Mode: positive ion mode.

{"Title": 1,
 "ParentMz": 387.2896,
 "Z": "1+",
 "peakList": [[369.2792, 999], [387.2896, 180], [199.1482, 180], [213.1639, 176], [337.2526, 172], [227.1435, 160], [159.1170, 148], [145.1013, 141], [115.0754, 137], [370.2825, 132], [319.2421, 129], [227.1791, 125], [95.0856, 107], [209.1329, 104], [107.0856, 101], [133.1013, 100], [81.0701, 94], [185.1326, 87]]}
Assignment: Ion formula C25H39O3+; adduct and structure open. Estimated probability 1.00. tR 5.7 min.
Peaks:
81.0701 = C6H9+
95.0856 = C7H11+
107.0856 = C8H11+
115.0754 = C6H11O2+
133.1013 = C10H13+
145.1013 = C11H13+
159.1170 = C12H15+
185.1326 = C14H17+
199.1482 = C15H19+
209.1329 = C16H17+
213.1639 = C16H21+
227.1435 = C16H19O+
227.1791 = C17H23+
319.2421 = C24H31+
337.2526 = C24H33O+
369.2792 = C25H37O2+
387.2896 = C25H39O3+ (precursor)

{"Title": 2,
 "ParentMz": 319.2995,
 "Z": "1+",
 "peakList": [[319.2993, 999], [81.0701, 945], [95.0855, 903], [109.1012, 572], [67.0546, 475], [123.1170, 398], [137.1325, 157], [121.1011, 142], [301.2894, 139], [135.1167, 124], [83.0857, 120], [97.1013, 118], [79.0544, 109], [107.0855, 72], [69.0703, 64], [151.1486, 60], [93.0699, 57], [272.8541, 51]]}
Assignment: Ion formula C22H39O+; adduct and structure open. Estimated probability 1.00. tR 8.6 min.
Peaks:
67.0546 = C5H7+
69.0703 = C5H9+
79.0544 = C6H7+
81.0701 = C6H9+
83.0857 = C6H11+
93.0699 = C7H9+
95.0855 = C7H11+
97.1013 = C7H13+
107.0855 = C8H11+
109.1012 = C8H13+
121.1011 = C9H13+
123.1170 = C9H15+
135.1167 = C10H15+
137.1325 = C10H17+
151.1486 = C11H19+
301.2894 = C22H37+
319.2993 = C22H39O+ (precursor)

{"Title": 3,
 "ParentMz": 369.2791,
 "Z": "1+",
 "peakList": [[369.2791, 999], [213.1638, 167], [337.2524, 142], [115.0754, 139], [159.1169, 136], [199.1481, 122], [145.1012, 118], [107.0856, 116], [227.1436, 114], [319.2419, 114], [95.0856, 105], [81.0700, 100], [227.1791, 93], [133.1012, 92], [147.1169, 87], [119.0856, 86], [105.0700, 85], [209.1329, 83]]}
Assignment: Ion formula C25H37O2+; adduct and structure open. Estimated probability 1.00. tR 5.7 min.
Peaks:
81.0700 = C6H9+
95.0856 = C7H11+
105.0700 = C8H9+
107.0856 = C8H11+
115.0754 = C6H11O2+
119.0856 = C9H11+
133.1012 = C10H13+
145.1012 = C11H13+
147.1169 = C11H15+
159.1169 = C12H15+
199.1481 = C15H19+
209.1329 = C16H17+
213.1638 = C16H21+
227.1436 = C16H19O+
227.1791 = C17H23+
319.2419 = C24H31+
337.2524 = C24H33O+
369.2791 = C25H37O2+ (precursor)

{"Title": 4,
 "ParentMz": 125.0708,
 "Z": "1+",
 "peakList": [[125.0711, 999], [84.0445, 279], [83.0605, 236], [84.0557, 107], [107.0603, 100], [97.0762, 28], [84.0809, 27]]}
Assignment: Ion formula C6H9N2O+; adduct and structure open. Estimated probability 1.00. tR 11.7 min.
Peaks:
83.0605 = C4H7N2+
84.0445 = C4H6NO+
97.0762 = C5H9N2+
107.0603 = C6H7N2+
125.0711 = C6H9N2O+ (precursor)

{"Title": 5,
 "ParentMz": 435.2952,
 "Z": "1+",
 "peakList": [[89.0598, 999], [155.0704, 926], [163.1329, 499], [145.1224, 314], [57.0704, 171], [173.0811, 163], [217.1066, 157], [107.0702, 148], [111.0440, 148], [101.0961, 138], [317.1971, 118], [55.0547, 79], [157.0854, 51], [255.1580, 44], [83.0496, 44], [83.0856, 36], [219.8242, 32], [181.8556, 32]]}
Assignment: Level 2: Bis[2-(2-butoxyethoxy)ethyl] hexandioate | C22H42O8 | [M+H]+ | CCCCOCCOCCOC(=O)CCCCC(=O)OCCOCCOCCCC. tR 6.4 min.
Peaks:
55.0547 = C4H7+
57.0704 = C4H9+ (piece *CCCC)
83.0496 = C5H7O+
83.0856 = C6H11+
89.0598 = C4H9O2+
101.0961 = C6H13O+ (piece *CCOCCCC)
107.0702 = C4H11O3+
111.0440 = C6H7O2+
145.1224 = C8H17O2+ (piece *CCOCCOCCCC)
155.0704 = C8H11O3+
157.0854 = C8H13O3+
163.1329 = C8H19O3+ (piece *OCCOCCOCCCC)
173.0811 = C8H13O4+
217.1066 = C10H17O5+
317.1971 = C16H29O6+ (piece *CCOC(=O)CCCCC(=O)OCCOCCOCCCC)

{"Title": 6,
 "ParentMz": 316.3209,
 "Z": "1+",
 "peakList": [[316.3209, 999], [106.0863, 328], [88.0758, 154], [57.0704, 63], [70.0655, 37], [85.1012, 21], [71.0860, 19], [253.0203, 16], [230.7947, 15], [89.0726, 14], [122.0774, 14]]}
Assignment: Ion formula C19H42NO2+; adduct and structure open. Estimated probability 1.00. tR 5.9 min.
Peaks:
57.0704 = C4H9+
71.0860 = C5H11+
85.1012 = C6H13+
316.3209 = C19H42NO2+ (precursor)

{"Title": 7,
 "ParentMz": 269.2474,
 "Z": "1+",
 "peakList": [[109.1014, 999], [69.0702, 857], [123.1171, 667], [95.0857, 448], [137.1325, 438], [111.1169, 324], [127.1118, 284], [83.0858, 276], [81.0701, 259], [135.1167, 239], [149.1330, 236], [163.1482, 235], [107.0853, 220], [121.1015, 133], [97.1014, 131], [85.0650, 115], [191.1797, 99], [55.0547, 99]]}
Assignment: Ion C17H33O2+, likely [M+H]+ of C17H32O2; structure open. Estimated probability 0.86. tR 6.6 min.
Structure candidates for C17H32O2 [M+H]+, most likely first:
CC(O)CC1C(C)(O)CCC2C(C)(C)CCCC21C: 0.16
none of these: 0.84
Peaks:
55.0547 = C4H7+
69.0702 = C5H9+
81.0701 = C6H9+
83.0858 = C6H11+
85.0650 = C5H9O+
95.0857 = C7H11+
97.1014 = C7H13+
107.0853 = C8H11+
109.1014 = C8H13+
111.1169 = C8H15+
121.1015 = C9H13+
123.1171 = C9H15+
127.1118 = C8H15O+
135.1167 = C10H15+
137.1325 = C10H17+
191.1797 = C14H23+

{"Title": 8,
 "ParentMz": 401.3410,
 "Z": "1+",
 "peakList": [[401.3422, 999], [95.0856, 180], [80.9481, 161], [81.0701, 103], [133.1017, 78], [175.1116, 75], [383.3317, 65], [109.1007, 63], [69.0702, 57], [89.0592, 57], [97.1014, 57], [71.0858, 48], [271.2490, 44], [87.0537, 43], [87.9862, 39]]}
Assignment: Ion C27H45O2+, likely [M+H]+ of C27H44O2; structure open. Estimated probability 0.93. tR 8.8 min.
Structure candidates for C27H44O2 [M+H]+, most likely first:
7-Oxocholesterol, CC(C)CCCC(C)C1CCC2C3C(=O)C=C4CC(O)CCC4(C)C3CCC12C: 0.30
CC(C)CCCC(C)C1CCC2C3CCC45OC4C(=O)CCC5(C)C3CCC12C: 0.12
CC(C)CCCC(C)C1CCC2C3CC=C4CC(O)C(=O)CC4(C)C3CCC12C: 0.08
CC(C)CCCC(C)C1CCC2C3CC(=O)C4C(=O)CCCC4(C)C3CCC12C: 0.05
5alpha-Cholestane-3,6-dione, CC(C)CCCC(C)C1CCC2C3CC(=O)C4CC(=O)CCC4(C)C3CCC12C: 0.04
none of these: 0.41
Peaks:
69.0702 = C5H9+
71.0858 = C5H11+
81.0701 = C6H9+
95.0856 = C7H11+
97.1014 = C7H13+
109.1007 = C8H13+
133.1017 = C10H13+
175.1116 = C12H15O+
383.3317 = C27H43O+
401.3422 = C27H45O2+ (precursor)

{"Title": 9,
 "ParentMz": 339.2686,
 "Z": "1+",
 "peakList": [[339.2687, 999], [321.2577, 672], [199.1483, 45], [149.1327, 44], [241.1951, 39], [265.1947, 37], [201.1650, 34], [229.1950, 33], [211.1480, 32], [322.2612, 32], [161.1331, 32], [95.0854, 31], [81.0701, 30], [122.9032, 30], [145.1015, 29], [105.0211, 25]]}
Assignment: Ion formula probably C24H35O+. Estimated probability 0.59. tR 5.8 min.
Peaks:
81.0701 = C6H9+
95.0854 = C7H11+
145.1015 = C11H13+
149.1327 = C11H17+
161.1331 = C12H17+
199.1483 = C15H19+
211.1480 = C16H19+
229.1950 = C17H25+
241.1951 = C18H25+
265.1947 = C20H25+
321.2577 = C24H33+
339.2687 = C24H35O+ (precursor)

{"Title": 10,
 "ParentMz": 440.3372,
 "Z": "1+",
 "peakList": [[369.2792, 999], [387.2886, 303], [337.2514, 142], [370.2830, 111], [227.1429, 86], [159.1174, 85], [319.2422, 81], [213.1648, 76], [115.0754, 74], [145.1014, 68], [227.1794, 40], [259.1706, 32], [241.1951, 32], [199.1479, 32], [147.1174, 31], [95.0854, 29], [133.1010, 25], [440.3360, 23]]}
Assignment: C25H42O5, seen as [M+NH4]+. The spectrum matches Cholic Acid, Methyl Ester, COC(=O)CCC(C)C1CCC2C3C(O)CC4CC(O)CCC4(C)C3CC(O)C12C (MSI level 2). Isomers are not excluded. tR 5.7 min.
Peaks:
115.0754 = C6H11O2+ (piece *C(C)CCC(=O)OC)
159.1174 = C12H15+
199.1479 = C15H19+
213.1648 = C16H21+
241.1951 = C18H25+
337.2514 = C24H33O+
369.2792 = C25H37O2+
387.2886 = C25H39O3+
440.3360 = C25H46NO5+ (precursor)

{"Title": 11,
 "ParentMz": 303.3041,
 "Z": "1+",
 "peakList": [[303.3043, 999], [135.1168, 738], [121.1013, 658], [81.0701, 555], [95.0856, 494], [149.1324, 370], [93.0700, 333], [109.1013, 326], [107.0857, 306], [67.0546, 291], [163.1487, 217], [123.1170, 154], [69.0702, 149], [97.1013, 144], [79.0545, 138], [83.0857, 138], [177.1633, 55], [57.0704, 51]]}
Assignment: Ion formula C22H39+; adduct and structure open. Estimated probability 0.98. tR 9.0 min.
Structure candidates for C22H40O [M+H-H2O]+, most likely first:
2-ethyl-3-[(2Z,5Z)-octadeca-2,5-dienyl]oxirane, CCCCCCCCCCCCC=CCC=CCC1OC1CC: 0.05
CCC=CCC=CCC=CC(O)CCCCCCCCCCC (in silico): 0.03
2-dodecyl-3-[(2Z,5Z)-octa-2,5-dienyl]oxirane, CCC=CCC=CCC1OC1CCCCCCCCCCCC: 0.03
none of these: 0.89
Peaks:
57.0704 = C4H9+
67.0546 = C5H7+
69.0702 = C5H9+
79.0545 = C6H7+
81.0701 = C6H9+
83.0857 = C6H11+
93.0700 = C7H9+
95.0856 = C7H11+
97.1013 = C7H13+
107.0857 = C8H11+
109.1013 = C8H13+
121.1013 = C9H13+
123.1170 = C9H15+
135.1168 = C10H15+
149.1324 = C11H17+
163.1487 = C12H19+
177.1633 = C13H21+
303.3043 = C22H39+ (precursor)

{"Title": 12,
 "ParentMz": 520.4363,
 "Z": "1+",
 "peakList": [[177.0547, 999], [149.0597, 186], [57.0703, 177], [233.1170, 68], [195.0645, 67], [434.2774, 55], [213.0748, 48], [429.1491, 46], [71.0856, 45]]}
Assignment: Ion C32H58NO4+, likely [M+NH4]+ of C32H54O4; structure open. Estimated probability 0.99. tR 10.0 min.
Peaks:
57.0703 = C4H9+
71.0856 = C5H11+
149.0597 = C9H9O2+
177.0547 = C10H9O3+
195.0645 = C10H11O4+
233.1170 = C14H17O3+

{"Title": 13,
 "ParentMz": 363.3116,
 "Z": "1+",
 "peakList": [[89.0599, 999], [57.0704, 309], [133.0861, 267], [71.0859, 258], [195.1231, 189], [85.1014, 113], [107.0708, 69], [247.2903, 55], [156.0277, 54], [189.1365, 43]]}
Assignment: Formula C20H42O5, ion [M+H]+. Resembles 3,6,9,12-Tetraoxatetracosan-1-ol (C(COCCOCCO)OCCOCCCCCCCCCCCC) but not peak for peak; possibly an isomer. Chain, branch and double-bond positions are not determined. tR 7.1 min.
Peaks:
57.0704 = C4H9+
71.0859 = C5H11+
85.1014 = C6H13+
107.0708 = C4H11O3+
195.1231 = C8H19O5+

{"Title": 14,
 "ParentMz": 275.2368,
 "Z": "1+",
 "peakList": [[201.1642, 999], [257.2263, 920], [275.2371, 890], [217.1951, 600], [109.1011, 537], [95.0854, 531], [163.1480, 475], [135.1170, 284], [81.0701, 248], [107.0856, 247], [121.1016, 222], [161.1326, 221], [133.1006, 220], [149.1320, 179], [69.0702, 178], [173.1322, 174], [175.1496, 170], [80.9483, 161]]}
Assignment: Ion formula C19H31O+; adduct and structure open. Estimated probability 1.00. tR 8.5 min.
Structure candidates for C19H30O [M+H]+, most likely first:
Androstenol, CC12C=CCC1C1CCC3CC(O)CCC3(C)C1CC2: 0.23
C=C1CCCC2(C)C1CCC13CCC(CC12)C(C)(O)C3: 0.04
none of these: 0.73
Peaks:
69.0702 = C5H9+
81.0701 = C6H9+
95.0854 = C7H11+
107.0856 = C8H11+
109.1011 = C8H13+
121.1016 = C9H13+
133.1006 = C10H13+
135.1170 = C10H15+
149.1320 = C11H17+
161.1326 = C12H17+
163.1480 = C12H19+
173.1322 = C13H17+
201.1642 = C15H21+
217.1951 = C16H25+
257.2263 = C19H29+
275.2371 = C19H31O+ (precursor)

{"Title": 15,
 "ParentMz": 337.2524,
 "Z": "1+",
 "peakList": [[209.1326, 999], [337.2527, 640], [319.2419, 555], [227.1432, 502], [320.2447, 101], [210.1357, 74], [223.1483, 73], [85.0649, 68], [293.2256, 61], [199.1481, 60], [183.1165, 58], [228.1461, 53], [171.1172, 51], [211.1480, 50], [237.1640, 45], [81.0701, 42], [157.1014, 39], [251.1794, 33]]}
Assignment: Ion formula probably C24H33O+. Estimated probability 0.84. tR 5.7 min.
Peaks:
81.0701 = C6H9+
85.0649 = C5H9O+
171.1172 = C13H15+
183.1165 = C14H15+
199.1481 = C15H19+
209.1326 = C16H17+
211.1480 = C16H19+
223.1483 = C17H19+
227.1432 = C16H19O+
237.1640 = C18H21+
293.2256 = C22H29+
319.2419 = C24H31+
337.2527 = C24H33O+ (precursor)

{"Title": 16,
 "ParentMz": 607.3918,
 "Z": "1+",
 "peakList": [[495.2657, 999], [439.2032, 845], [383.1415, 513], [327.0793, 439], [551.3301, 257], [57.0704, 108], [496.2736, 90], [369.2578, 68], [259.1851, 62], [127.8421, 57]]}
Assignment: Ion C38H56O4P+, likely [M+H]+ of C38H55O4P; structure open. Likely class: Organic phosphoric acids and derivatives. Estimated probability 0.97. tR 10.5 min.
Structure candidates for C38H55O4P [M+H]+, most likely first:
CC(C)(C)c1ccc(OP(=O)(Oc2ccc(C(C)(C)C)cc2C(C)(C)C)Oc2ccc(C(C)(C)C)cc2C(C)(C)C)cc1 (in silico): 0.15
(2-tert-butylphenyl) bis(2,4-ditert-butylphenyl) phosphate, CC(C)(C)c1ccc(OP(=O)(Oc2ccccc2C(C)(C)C)Oc2ccc(C(C)(C)C)cc2C(C)(C)C)c(C(C)(C)C)c1: 0.14
none of these: 0.71
Peaks:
57.0704 = C4H9+
369.2578 = C28H33+
383.1415 = C22H24O4P+
439.2032 = C26H32O4P+
495.2657 = C30H40O4P+
551.3301 = C34H48O4P+

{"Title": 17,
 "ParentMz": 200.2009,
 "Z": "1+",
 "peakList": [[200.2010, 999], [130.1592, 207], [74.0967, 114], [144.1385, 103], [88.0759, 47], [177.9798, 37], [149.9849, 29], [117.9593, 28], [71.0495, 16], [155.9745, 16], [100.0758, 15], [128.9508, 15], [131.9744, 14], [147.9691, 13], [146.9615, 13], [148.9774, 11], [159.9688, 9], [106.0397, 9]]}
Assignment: Ion C12H26NO+, likely [M+H]+ of C12H25NO; structure open. Estimated probability 0.94. tR 5.7 min.
Structure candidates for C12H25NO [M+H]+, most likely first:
N,N-dibutylbutanamide, CCCCN(CCCC)C(=O)CCC: 0.47
none of these: 0.53
Peaks:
71.0495 = C4H7O+
74.0967 = C4H12N+
88.0759 = C4H10NO+
100.0758 = C5H10NO+
130.1592 = C8H20N+
144.1385 = C8H18NO+
200.2010 = C12H26NO+ (precursor)

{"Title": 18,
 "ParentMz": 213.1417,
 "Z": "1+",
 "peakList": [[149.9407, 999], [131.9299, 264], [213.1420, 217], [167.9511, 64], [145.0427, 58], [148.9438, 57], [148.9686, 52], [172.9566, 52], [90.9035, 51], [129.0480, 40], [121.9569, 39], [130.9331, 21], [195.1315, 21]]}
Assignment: No annotation. tR 8.2 min.

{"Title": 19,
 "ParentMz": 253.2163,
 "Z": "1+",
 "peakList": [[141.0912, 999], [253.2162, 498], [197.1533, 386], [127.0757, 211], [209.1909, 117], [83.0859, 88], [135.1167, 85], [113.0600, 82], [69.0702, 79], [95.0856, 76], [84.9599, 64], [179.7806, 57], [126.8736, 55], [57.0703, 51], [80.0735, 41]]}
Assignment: Ion formula C16H29O2+; adduct and structure open. Estimated probability 0.99. tR 5.5 min.
Peaks:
57.0703 = C4H9+
69.0702 = C5H9+
83.0859 = C6H11+
95.0856 = C7H11+
113.0600 = C6H9O2+
127.0757 = C7H11O2+
135.1167 = C10H15+
141.0912 = C8H13O2+
197.1533 = C12H21O2+
209.1909 = C14H25O+
253.2162 = C16H29O2+ (precursor)

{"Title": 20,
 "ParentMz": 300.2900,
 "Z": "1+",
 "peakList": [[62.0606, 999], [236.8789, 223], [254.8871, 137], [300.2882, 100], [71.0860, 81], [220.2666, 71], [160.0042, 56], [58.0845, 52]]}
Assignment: Fragments are those of a N-acylethanolamine. Mass fits NAE 16:0, C18H37NO2, as [M+H]+. Branching and the place of the chain on the backbone are not determined. tR 7.3 min.
Peaks:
62.0606 = C2H8NO+
71.0860 = C5H11+
300.2882 = C18H38NO2+ (precursor)

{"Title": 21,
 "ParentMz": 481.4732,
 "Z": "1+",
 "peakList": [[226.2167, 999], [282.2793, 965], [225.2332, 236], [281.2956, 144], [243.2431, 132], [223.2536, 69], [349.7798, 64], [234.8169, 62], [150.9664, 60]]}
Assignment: Ion C30H61N2O2+, likely [M+H]+ of C30H60N2O2; structure open. Estimated probability 0.94. tR 9.7 min.
Structure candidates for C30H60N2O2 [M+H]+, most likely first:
CCCCCCCCCCCCCCCC(=O)NCCNC(=O)CCCCCCCCCCC (in silico): 0.18
none of these: 0.82
Peaks:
225.2332 = C14H29N2+
226.2167 = C14H28NO+
243.2431 = C14H31N2O+
281.2956 = C18H37N2+
282.2793 = C18H36NO+

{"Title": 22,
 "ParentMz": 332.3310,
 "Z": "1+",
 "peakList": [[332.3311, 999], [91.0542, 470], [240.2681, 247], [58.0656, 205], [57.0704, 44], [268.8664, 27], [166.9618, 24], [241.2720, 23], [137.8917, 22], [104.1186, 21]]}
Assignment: Ion formula C23H42N+; adduct and structure open. Estimated probability 1.00. tR 6.9 min.
Peaks:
57.0704 = C4H9+
58.0656 = C3H8N+
91.0542 = C7H7+
240.2681 = C16H34N+
332.3311 = C23H42N+ (precursor)

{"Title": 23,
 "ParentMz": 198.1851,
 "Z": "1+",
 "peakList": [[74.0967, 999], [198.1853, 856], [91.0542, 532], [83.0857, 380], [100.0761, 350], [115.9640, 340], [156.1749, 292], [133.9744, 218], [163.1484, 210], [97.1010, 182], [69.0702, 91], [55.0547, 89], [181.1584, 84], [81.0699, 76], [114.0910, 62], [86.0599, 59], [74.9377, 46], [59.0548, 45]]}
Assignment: Ion formula C12H24NO+; adduct and structure open. Estimated probability 0.99. tR 9.1 min.
Peaks:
55.0547 = C4H7+
69.0702 = C5H9+
74.0967 = C4H12N+
81.0699 = C6H9+
83.0857 = C6H11+
86.0599 = C4H8NO+
91.0542 = C7H7+
97.1010 = C7H13+
100.0761 = C5H10NO+
114.0910 = C6H12NO+
156.1749 = C10H22N+
163.1484 = C12H19+
181.1584 = C12H21O+
198.1853 = C12H24NO+ (precursor)

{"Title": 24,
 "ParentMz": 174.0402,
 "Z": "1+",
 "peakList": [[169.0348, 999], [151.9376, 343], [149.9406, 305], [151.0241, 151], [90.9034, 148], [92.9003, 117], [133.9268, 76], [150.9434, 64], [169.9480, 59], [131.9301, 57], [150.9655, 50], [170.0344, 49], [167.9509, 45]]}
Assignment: No confident match or formula. tR 6.8 min.

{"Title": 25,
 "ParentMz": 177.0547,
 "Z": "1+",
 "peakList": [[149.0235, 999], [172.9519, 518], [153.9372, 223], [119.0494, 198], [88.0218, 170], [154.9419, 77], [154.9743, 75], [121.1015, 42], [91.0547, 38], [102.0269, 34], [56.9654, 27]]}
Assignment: Ion formula C10H9O3+; adduct and structure open. Estimated probability 0.99. tR 6.0 min.
Structure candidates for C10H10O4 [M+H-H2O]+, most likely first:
Monoethyl phthalate, CCOC(=O)c1ccccc1C(=O)O: 0.29
none of these: 0.71
Peaks:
119.0494 = C8H7O+
149.0235 = C8H5O3+

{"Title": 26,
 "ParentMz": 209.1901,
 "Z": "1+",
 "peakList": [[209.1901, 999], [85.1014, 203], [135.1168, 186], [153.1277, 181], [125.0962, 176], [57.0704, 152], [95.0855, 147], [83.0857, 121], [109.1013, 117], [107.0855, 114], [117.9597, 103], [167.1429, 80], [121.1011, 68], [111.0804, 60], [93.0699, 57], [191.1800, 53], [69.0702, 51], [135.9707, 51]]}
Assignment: Ion formula C14H25O+; adduct and structure open. Estimated probability 1.00. tR 5.3 min.
Structure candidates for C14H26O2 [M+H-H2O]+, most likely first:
2,4,7,9-Tetramethyl-5-decyne-4,7-diol, CC(C)CC(C)(O)C#CC(C)(O)CC(C)C: 0.30
none of these: 0.70
Peaks:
57.0704 = C4H9+
69.0702 = C5H9+
83.0857 = C6H11+
85.1014 = C6H13+
93.0699 = C7H9+
95.0855 = C7H11+
107.0855 = C8H11+
109.1013 = C8H13+
111.0804 = C7H11O+
121.1011 = C9H13+
125.0962 = C8H13O+
135.1168 = C10H15+
153.1277 = C10H17O+
167.1429 = C11H19O+
191.1800 = C14H23+
209.1901 = C14H25O+ (precursor)

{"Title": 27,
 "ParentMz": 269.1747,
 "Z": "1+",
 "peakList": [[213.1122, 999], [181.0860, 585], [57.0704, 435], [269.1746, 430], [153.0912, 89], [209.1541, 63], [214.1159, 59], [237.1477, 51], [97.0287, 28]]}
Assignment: Ion C15H25O4+, likely [M+H]+ of C15H24O4; structure open. Estimated probability 0.98. tR 5.6 min.
Peaks:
57.0704 = C4H9+
153.0912 = C9H13O2+
181.0860 = C10H13O3+
209.1541 = C13H21O2+
213.1122 = C11H17O4+
237.1477 = C14H21O3+
269.1746 = C15H25O4+ (precursor)

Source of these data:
Instrument: Q Exactive
Preparation in this study: Bile acid standards analysed by reverse-phase C18 UHPLC on a Thermo Q Exactive in positive electrospray mode with MS/MS; sulfadimethoxine internal standard.
Sample: run type: standard; method: C18 reverse phase, positive ESI, Q Exactive; material: cholic acid conjugated with Phe
Project: ONR Primary Bile acids
Tags: GNPS, Metabolomics, Bile acids
